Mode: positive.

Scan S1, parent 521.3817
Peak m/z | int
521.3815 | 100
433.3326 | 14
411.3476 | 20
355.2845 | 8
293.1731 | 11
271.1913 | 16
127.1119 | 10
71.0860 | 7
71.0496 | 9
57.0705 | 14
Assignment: Ion C29H54NaO6+, likely [M+Na]+ of C29H54O6; structure open. Estimated probability 0.97. tR 13.9 min.
Annotated peaks: 57.0705: C4H9+; 71.0496: C4H7O+; 71.0860: C5H11+; 127.1119: C8H15O+; 271.1913: C15H27O4+; 293.1731: C15H26NaO4+; 355.2845: C21H39O4+; 411.3476: C25H47O4+; 433.3326: C27H45O4+ loss of C2H9NaO2; 521.3815: C29H54NaO6+ precursor

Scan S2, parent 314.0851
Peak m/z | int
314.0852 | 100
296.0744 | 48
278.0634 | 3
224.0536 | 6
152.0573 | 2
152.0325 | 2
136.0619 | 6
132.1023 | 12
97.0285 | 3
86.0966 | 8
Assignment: Ion C11H17NNaO8+, likely [M+Na]+ of C11H17NO8; structure open. Estimated probability 0.70. tR 0.9 min.
Chance of each structure for C11H17NO8 [M+Na]+: N-Fructosyl pyroglutamate, O=C(O)C1CCC(=O)N1CC1(O)OC(CO)C(O)C1O, p=0.08; O=C(O)C1CCC(=O)N1CC1(O)OCC(O)C(O)C1O, p=0.03; something else, p=0.89
Annotated peaks: 86.0966: C5H12N+; 97.0285: C5H5O2+; 132.1023: C6H14NO2+; 152.0325: C5H7NNaO3+; 224.0536: C8H11NNaO5+ loss of C3H6O3; 296.0744: C11H15NNaO7+ loss of H2O; 314.0852: C11H17NNaO8+ precursor

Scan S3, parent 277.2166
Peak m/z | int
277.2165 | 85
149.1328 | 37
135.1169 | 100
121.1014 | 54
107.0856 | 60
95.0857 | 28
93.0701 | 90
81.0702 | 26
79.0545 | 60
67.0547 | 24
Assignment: [M+H-H2O]+ of FA 18:3;O, C18H30O3; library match, given at the level the spectrum supports. Only the carbons, unsaturation and extra oxygens of the chain are known. tR 10.8 min.
Annotated peaks: 67.0547: C5H7+; 79.0545: C6H7+; 81.0702: C6H9+; 93.0701: C7H9+; 95.0857: C7H11+; 107.0856: C8H11+; 121.1014: C9H13+; 135.1169: C10H15+; 149.1328: C11H17+; 277.2165: C18H29O2+ precursor

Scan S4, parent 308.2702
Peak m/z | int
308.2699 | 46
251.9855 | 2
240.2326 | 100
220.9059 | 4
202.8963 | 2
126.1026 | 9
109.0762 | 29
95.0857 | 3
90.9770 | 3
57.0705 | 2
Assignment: Ion C18H34N3O+, likely [M+H]+ of C18H33N3O; structure open. Likely class: Fatty Acyls. Estimated probability 0.99. tR 11.2 min.
Chance of each structure for C18H33N3O [M+H]+: CCCCCCCCCCCC(=O)NCCCn1cccn1 (in silico), p=0.15; N-(3-imidazol-1-ylpropyl)dodecanamide, CCCCCCCCCCCC(=O)NCCCn1ccnc1, p=0.03; something else, p=0.82
Annotated peaks: 109.0762: C6H9N2+; 126.1026: C6H12N3+; 240.2326: C15H30NO+ loss of C3H4N2; 308.2699: C18H34N3O+ precursor

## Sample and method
MS platform: Q Exactive
Sample: method: reverse phase C18, positive ESI, Q Exactive; extract: methanol-water 1:1; material: Burger
Study: Burger ingredients common human diet
